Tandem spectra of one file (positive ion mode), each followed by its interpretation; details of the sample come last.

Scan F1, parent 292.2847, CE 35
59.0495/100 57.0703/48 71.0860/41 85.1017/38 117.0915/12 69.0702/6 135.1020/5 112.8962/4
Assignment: Main product ions: 59.0495 C3H7O+, 57.0703 C4H9+. Ion C16H38NO3+, likely [M+NH4]+ of C16H34O3; structure open. (p = 0.95). Retention time: 1.6 min.

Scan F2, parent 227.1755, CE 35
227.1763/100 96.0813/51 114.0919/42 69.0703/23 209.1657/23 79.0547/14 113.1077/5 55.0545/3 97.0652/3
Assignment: Assigned ions: 209.1657 C12H21N2O+, 114.0919 C6H12NO+, 113.1077 C6H13N2+, 96.0813 C6H10N+, 79.0547 C6H7+, 69.0703 C5H9+. The ion is C12H23N2O2+. (p = 0.99). Retention time: 1.6 min.

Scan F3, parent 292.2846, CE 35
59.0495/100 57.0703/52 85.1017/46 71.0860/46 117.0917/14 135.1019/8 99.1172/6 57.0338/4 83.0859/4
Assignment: Fragments: 85.1017 C6H13+, 59.0495 C3H7O+, 57.0703 C4H9+. Ion C16H38NO3+, likely [M+NH4]+ of C16H34O3; structure open. (p = 0.95). Retention time: 1.7 min.

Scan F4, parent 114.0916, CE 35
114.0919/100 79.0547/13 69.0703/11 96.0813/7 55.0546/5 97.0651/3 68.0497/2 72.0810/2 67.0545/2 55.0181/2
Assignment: Assigned ions: 96.0813 C6H10N+, 79.0547 C6H7+, 69.0703 C5H9+, 55.0546 C4H7+. The ion is C6H12NO+. (p = 1.00). Retention time: 1.6 min.

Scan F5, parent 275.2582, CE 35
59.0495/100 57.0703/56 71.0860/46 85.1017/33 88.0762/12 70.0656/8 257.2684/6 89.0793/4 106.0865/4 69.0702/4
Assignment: Main product ions: 85.1017 C6H13+, 71.0860 C5H11+, 69.0702 C5H9+, 59.0495 C3H7O+, 57.0703 C4H9+. Ion C16H35O3+, likely [M+H]+ of C16H34O3; structure open. (p = 0.97). Retention time: 1.6 min.
Possible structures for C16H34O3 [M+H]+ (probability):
  1-(1-decoxypropan-2-yloxy)propan-2-ol, CCCCCCCCCCOCC(C)OCC(C)O: 0.11
  CC(C)CCCC(C)CCOCC(C)OCC(C)O (in silico): 0.08
  something else: 0.81

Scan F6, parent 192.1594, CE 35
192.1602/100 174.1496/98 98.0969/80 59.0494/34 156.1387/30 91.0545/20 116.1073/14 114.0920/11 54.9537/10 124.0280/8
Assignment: Main product ions: 174.1496 C9H20NO2+, 98.0969 C6H12N+. [M+H]+, C9H21NO3, CC(O)CN(CC(C)O)CC(C)O, Triisopropanolamine [level 2]. Retention time: 1.7 min.

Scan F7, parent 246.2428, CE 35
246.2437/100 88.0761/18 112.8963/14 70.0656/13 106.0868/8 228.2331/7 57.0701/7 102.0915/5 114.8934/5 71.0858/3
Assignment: Assigned ions: 228.2331 C14H30NO+, 71.0858 C5H11+, 57.0701 C4H9+. The ion is C14H32NO2+. (p = 1.00). Retention time: 1.7 min.

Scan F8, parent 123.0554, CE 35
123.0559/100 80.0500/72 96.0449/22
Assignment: The precursor loses CHN (hydrogen cyanide) to 96.0449, CHNO (isocyanic acid) to 80.0500. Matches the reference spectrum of Nicotinamide. Formula C6H6N2O, ion [M+H]+, structure NC(=O)c1cccnc1. Could also be Isonicotinamide (NC(=O)c1ccncc1). Belongs to Organoheterocyclic compounds > Pyridines and derivatives. Retention time: 1.6 min.

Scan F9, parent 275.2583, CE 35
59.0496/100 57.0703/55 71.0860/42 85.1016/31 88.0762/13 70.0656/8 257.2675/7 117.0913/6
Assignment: Assigned ions: 59.0496 C3H7O+, 57.0703 C4H9+. Ion C16H35O3+, likely [M+H]+ of C16H34O3; structure open. (p = 0.97). Retention time: 1.6 min.
Possible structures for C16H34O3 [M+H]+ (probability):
  1-(1-decoxypropan-2-yloxy)propan-2-ol, CCCCCCCCCCOCC(C)OCC(C)O: 0.11
  CC(C)CCCC(C)CCOCC(C)OCC(C)O (in silico): 0.08
  something else: 0.81

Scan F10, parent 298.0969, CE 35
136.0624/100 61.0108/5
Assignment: Fragments: 136.0624 C5H6N5+, 61.0108 C2H5S+. C11H15N5O3S, seen as [M+H]+; assigned to 5'-methylthioadenosine, CSCC1OC(n2cnc3c(N)ncnc32)C(O)C1O. Likely class: 5'-deoxyribonucleosides. (p = 0.95). Retention time: 1.6 min.
Possible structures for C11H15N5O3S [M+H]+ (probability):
  5'-methylthioadenosine, CSCC1OC(n2cnc3c(N)ncnc32)C(O)C1O: 0.95
  something else: 0.05

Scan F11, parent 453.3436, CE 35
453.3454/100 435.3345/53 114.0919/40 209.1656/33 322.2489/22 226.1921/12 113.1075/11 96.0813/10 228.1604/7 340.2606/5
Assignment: Main product ions: 435.3345 C24H43N4O3+, 209.1656 C12H21N2O+, 114.0919 C6H12NO+. The ion is C24H45N4O4+. Likely class: Lactams. (p = 0.99). Retention time: 1.7 min.

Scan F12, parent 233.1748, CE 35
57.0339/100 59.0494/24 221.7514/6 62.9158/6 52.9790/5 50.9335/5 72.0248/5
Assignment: Peaks explained: 59.0494 C3H7O+, 57.0339 C3H5O+. The ion is C12H25O4+. (p = 0.91). Retention time: 1.6 min.
Possible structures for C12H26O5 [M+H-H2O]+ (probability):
  Tetrapropylene glycol, CC(O)COC(C)COC(C)COC(C)CO: 0.13
  something else: 0.87

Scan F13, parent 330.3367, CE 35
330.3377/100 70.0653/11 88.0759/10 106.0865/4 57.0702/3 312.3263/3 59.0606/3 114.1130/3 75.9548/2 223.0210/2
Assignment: Fragment formulas: 312.3263 C20H42NO+, 57.0702 C4H9+. The ion is C20H44NO2+. (p = 1.00). Retention time: 1.7 min.

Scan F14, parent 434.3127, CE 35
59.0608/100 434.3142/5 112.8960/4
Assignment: The ion is C23H40N5O3+. Another ion of the same compound would help confirm this. (p = 0.94). Retention time: 1.6 min.

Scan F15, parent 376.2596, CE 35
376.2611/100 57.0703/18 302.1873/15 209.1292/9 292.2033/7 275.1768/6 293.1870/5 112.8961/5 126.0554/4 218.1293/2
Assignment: Main product ions: 302.1873 C17H24N3O2+, 209.1292 C11H17N2O2+, 57.0703 C4H9+. The ion is C21H34N3O3+. Likely class: Benzene and substituted derivatives. (p = 0.97). Retention time: 1.6 min.

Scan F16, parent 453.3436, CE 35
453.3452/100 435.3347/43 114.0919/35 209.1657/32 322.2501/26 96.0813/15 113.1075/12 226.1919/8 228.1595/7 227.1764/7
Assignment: Main product ions: 435.3347 C24H43N4O3+, 322.2501 C18H32N3O2+, 209.1657 C12H21N2O+, 114.0919 C6H12NO+, 113.1075 C6H13N2+, 96.0813 C6H10N+. The ion is C24H45N4O4+. Likely class: Lactams. (p = 0.99). Retention time: 1.6 min.

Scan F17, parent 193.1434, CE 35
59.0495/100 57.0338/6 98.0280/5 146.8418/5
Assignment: Peaks explained: 59.0495 C3H7O+, 57.0338 C3H5O+. The ion is C9H21O4+. (p = 0.94). Retention time: 1.5 min.
Possible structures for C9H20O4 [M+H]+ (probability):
  2-[2-(2-hydroxypropoxy)propoxy]propan-1-ol, CC(O)COC(C)COC(C)CO: 0.26
  CC(CO)OCCCOCCCO (in silico): 0.04
  CCOCCC(OCC)OCCO (in silico): 0.03
  something else: 0.67

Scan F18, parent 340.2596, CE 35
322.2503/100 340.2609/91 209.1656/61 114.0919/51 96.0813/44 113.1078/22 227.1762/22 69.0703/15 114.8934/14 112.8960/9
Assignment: Fragments: 322.2503 C18H32N3O2+, 209.1656 C12H21N2O+, 114.0919 C6H12NO+, 96.0813 C6H10N+. The ion is C18H34N3O3+. Likely class: Lactams. (p = 0.99). Retention time: 1.6 min.

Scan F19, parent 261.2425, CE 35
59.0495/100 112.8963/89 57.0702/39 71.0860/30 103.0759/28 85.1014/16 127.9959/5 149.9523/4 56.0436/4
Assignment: Peaks explained: 71.0860 C5H11+, 59.0495 C3H7O+, 57.0702 C4H9+. Ion C15H33O3+, likely [M+H]+ of C15H32O3; structure open. Likely class: Organooxygen compounds. (p = 0.96). Retention time: 1.5 min.
Possible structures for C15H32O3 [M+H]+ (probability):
  1-[2-(2-methoxyethoxy)ethoxy]decane, CCCCCCCCCCOCCOCCOC: 0.45
  something else: 0.55

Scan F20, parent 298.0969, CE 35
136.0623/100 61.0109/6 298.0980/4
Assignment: Diagnostic: 136.0623 protonated adenine. Putatively 5'-methylthioadenosine (C11H15N5O3S, [M+H]+): CSCC1OC(n2cnc3c(N)ncnc32)C(O)C1O Isomers are not excluded. Belongs to 5-deoxyribonucleosides. Retention time: 1.7 min.

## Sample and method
Sample origin: Vibrio cholerae
Mass spectrometer: Thermo Fusion Orbitrap
Sample: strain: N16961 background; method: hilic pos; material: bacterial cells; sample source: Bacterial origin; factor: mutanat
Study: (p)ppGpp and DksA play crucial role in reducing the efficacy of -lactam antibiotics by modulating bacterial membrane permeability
